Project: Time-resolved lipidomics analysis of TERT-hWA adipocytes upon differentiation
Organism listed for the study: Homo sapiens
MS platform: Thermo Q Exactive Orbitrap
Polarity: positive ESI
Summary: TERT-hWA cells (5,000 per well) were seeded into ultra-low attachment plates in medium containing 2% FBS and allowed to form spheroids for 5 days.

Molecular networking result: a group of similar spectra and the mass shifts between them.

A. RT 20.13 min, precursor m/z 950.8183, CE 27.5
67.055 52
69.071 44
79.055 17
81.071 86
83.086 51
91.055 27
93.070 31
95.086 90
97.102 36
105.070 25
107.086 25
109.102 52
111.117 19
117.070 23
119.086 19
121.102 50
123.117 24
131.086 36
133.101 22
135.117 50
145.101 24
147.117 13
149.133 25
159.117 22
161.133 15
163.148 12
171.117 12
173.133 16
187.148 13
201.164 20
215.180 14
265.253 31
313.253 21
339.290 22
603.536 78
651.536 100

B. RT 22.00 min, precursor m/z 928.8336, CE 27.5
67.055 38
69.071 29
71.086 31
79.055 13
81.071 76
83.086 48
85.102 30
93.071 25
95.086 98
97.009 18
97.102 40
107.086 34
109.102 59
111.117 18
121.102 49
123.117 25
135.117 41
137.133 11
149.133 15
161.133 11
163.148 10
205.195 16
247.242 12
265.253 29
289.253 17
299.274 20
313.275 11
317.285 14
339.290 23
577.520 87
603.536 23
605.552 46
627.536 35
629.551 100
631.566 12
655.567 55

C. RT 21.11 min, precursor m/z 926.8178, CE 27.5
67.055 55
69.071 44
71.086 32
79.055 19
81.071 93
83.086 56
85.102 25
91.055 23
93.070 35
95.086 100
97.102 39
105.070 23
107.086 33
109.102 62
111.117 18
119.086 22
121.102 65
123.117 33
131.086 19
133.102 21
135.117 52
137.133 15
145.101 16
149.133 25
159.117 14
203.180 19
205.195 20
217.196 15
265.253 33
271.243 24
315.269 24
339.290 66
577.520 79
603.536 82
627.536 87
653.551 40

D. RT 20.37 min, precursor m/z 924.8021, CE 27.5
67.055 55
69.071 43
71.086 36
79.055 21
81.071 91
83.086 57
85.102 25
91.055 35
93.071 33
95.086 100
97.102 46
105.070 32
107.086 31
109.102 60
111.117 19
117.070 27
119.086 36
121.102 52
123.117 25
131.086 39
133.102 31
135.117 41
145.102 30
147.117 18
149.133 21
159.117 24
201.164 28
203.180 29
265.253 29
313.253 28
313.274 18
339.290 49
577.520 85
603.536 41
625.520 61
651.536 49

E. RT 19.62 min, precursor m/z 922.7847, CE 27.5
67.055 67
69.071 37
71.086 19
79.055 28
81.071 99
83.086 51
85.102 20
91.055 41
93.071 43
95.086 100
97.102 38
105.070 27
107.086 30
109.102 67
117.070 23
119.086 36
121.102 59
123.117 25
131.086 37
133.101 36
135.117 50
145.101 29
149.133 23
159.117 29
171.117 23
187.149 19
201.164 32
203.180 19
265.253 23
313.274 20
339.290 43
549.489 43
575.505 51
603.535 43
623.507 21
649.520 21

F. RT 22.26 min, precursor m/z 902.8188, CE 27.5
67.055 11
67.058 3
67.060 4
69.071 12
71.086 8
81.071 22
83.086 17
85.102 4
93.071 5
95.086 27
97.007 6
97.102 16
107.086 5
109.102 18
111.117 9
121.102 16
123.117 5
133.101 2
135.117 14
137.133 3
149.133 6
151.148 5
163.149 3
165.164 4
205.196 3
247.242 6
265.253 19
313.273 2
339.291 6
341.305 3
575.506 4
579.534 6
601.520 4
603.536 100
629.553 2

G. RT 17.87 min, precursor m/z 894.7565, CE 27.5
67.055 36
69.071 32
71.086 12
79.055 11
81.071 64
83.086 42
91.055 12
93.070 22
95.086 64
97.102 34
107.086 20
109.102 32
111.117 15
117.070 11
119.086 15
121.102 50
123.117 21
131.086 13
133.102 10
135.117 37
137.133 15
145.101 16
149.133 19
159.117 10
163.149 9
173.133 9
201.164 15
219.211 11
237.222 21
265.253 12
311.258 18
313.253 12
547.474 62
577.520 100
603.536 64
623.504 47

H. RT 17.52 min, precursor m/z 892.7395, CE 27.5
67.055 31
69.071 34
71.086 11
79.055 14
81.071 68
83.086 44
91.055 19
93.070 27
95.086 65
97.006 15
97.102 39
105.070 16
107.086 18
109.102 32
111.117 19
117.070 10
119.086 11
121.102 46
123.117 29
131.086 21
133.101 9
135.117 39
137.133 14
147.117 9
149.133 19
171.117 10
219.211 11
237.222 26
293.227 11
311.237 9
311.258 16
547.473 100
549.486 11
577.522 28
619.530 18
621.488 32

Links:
D to C: +2.016, +H2
C to B: +2.016, +H2
E to D: +2.017, +H2
D to A: +26.016, +C2H2
G to D: +30.046, +C2H6
F to B: +26.015, +C2H2
H to G: +2.017, +H2

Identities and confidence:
C: triacylglycerol; TG 56:5; C59H104O6; [M+NH4]+. Sum composition; the individual chains are not resolved.
D: Level 3: TG 56:6 | C59H102O6 | [M+NH4]+. Only the total of carbons and double bonds is known.
B: triacylglycerol; TG 56:4; C59H106O6; [M+NH4]+. Sum composition; the individual chains are not resolved.
E: Lipid: TG 56:7 (C59H100O6, [M+NH4]+). Sum composition; the individual chains are not resolved.
A: Level 3: TG 58:7 | C61H104O6 | [M+NH4]+.
G: [M+NH4]+ of TG 54:7, C57H96O6 (rule-based lipid annotation). Only the total of carbons and double bonds is known.
F: [M+NH4]+ of TG 54:3, C57H104O6 (rule-based lipid annotation).
H: [M+NH4]+ of TG 54:8, C57H94O6 (rule-based lipid annotation).
